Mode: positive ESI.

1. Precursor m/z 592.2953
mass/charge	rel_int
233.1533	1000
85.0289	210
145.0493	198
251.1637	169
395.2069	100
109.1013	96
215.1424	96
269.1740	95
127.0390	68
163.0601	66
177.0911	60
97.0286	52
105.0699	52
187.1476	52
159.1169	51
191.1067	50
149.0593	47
C27H46NO13+; most likely C27H42O13 as [M+NH4]+. No structure assigned. Elutes at 5.0 min.

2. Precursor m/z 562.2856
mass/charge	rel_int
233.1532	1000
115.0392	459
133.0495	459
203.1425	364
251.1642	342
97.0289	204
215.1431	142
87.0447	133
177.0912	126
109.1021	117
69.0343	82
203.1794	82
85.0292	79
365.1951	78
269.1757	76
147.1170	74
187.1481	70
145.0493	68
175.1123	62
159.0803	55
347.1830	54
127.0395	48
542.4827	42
C26H44NO12+; most likely C26H40O12 as [M+NH4]+. No structure assigned. Elutes at 5.0 min.

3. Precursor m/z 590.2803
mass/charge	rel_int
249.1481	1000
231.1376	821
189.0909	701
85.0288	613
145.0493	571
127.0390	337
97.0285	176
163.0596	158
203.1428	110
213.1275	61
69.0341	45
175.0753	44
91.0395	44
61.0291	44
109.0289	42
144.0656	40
C27H44NO13+; most likely C27H40O13 as [M+NH4]+. No structure assigned. Elutes at 5.0 min.

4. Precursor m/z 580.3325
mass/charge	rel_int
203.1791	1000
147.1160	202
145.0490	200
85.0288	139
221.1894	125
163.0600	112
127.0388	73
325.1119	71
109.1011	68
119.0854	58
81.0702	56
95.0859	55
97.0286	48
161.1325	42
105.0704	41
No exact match. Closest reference: Lyciumoside I, C=CC(C)(CCC=C(C)CCC=C(C)CCC=C(C)COC1OC(CO)C(O)C(O)C1O)OC1OC(CO)C(O)C(O)C1O ([M+NH4]+ 648.3954), shifted by -68.0626 (-C5H8). (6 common, 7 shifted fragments) Likely C27H46O12, observed as [M+NH4]+. The formula is firmer than the structure. Elutes at 5.0 min.

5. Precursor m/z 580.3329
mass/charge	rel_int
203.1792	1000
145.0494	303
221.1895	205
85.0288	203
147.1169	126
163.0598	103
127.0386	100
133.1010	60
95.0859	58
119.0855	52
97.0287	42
C27H50NO12+; most likely C27H46O12 as [M+NH4]+. No structure assigned. Elutes at 5.0 min.

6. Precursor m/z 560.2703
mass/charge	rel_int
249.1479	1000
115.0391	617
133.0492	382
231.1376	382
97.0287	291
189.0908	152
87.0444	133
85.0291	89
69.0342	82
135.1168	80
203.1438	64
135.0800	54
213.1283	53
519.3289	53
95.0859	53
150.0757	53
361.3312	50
C26H42NO12+; most likely C26H38O12 as [M+NH4]+. No structure assigned. Elutes at 5.0 min.

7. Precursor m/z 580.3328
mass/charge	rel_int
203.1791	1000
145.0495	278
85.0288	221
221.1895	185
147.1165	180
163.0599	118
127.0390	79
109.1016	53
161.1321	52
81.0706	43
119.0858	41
C27H50NO12+; most likely C27H46O12 as [M+NH4]+. No structure assigned. Elutes at 5.0 min.

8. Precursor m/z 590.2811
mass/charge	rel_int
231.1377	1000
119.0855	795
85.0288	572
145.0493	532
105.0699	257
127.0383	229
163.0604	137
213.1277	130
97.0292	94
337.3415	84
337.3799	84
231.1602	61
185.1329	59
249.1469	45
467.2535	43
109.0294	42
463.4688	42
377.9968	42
C27H44NO13+; most likely C27H40O13 as [M+NH4]+. No structure assigned. Elutes at 5.1 min.

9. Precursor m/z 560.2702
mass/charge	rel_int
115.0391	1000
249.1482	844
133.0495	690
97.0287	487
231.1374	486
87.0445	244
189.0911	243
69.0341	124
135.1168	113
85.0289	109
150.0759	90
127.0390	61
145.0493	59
C26H42NO12+; most likely C26H38O12 as [M+NH4]+. No structure assigned. Elutes at 5.1 min.

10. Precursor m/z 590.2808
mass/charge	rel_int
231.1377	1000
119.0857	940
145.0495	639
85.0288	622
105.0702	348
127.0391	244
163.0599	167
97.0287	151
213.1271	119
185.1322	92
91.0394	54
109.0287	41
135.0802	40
C27H44NO13+; most likely C27H40O13 as [M+NH4]+. No structure assigned. Elutes at 5.1 min.

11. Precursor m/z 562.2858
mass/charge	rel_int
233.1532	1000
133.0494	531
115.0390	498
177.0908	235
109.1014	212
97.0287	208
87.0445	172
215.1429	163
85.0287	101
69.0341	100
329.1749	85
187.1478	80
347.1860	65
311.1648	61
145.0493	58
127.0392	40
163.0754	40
C26H44NO12+; most likely C26H40O12 as [M+NH4]+. No structure assigned. Elutes at 5.1 min.

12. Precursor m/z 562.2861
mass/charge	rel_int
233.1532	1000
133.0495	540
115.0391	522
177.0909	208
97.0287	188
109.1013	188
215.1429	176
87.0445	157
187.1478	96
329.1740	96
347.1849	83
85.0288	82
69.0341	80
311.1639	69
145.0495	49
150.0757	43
C26H44NO12+; most likely C26H40O12 as [M+NH4]+. No structure assigned. Elutes at 5.1 min.

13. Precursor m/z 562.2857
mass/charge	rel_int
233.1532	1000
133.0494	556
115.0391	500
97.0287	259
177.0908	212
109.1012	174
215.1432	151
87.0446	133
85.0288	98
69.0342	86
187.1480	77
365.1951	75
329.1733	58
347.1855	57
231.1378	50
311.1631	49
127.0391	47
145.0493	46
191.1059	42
C26H44NO12+; most likely C26H40O12 as [M+NH4]+. No structure assigned. Elutes at 5.1 min.

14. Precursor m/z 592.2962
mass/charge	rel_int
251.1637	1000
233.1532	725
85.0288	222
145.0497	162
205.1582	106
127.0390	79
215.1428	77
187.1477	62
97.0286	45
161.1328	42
C27H46NO13+; most likely C27H42O13 as [M+NH4]+. No structure assigned. Class: Prenol lipids. Elutes at 5.1 min.

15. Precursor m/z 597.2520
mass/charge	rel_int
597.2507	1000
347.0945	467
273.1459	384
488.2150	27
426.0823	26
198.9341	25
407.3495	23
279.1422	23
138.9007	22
Composition C27H42NaO13+; not identified further. Elutes at 5.1 min.

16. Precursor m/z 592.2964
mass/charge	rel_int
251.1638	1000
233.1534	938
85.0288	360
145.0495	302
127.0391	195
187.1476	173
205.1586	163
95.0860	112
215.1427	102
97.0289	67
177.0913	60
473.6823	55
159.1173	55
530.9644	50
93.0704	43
C27H46NO13+; most likely C27H42O13 as [M+NH4]+. No structure assigned. Elutes at 5.1 min.

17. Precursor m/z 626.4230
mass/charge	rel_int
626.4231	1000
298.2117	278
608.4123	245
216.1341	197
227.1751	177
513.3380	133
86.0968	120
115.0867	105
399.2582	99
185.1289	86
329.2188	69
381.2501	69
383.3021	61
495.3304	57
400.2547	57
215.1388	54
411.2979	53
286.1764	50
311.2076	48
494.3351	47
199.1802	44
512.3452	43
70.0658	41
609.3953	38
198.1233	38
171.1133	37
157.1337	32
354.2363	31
C30H56N7O7+; most likely C30H55N7O7 as [M+H]+. No structure assigned. Class: Carboxylic acids and derivatives. Elutes at 5.2 min.

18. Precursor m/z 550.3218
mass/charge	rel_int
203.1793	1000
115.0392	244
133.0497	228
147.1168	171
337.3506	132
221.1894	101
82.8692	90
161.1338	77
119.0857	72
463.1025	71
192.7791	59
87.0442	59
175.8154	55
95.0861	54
C26H48NO11+; most likely C26H44O11 as [M+NH4]+. No structure assigned. Elutes at 5.2 min.

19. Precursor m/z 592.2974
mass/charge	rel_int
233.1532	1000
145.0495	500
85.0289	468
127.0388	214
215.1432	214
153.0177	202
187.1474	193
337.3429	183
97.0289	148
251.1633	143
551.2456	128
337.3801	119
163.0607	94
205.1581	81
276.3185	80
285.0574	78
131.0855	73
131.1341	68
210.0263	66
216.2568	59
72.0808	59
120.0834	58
C27H46NO13+; most likely C27H42O13 as [M+NH4]+. No structure assigned. Elutes at 5.2 min.

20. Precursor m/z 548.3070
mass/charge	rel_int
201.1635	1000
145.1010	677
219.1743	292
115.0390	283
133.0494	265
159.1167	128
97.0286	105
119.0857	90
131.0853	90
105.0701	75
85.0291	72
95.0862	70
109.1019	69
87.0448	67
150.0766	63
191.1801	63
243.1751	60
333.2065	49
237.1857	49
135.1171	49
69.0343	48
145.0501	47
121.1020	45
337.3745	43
C26H46NO11+; most likely C26H42O11 as [M+NH4]+. No structure assigned. Elutes at 5.2 min.

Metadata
Species: Medinilla magnifica
Mass spectrometer: Orbitrap Fusion
Sample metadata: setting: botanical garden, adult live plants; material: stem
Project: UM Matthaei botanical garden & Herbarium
Keywords: Plant peptides
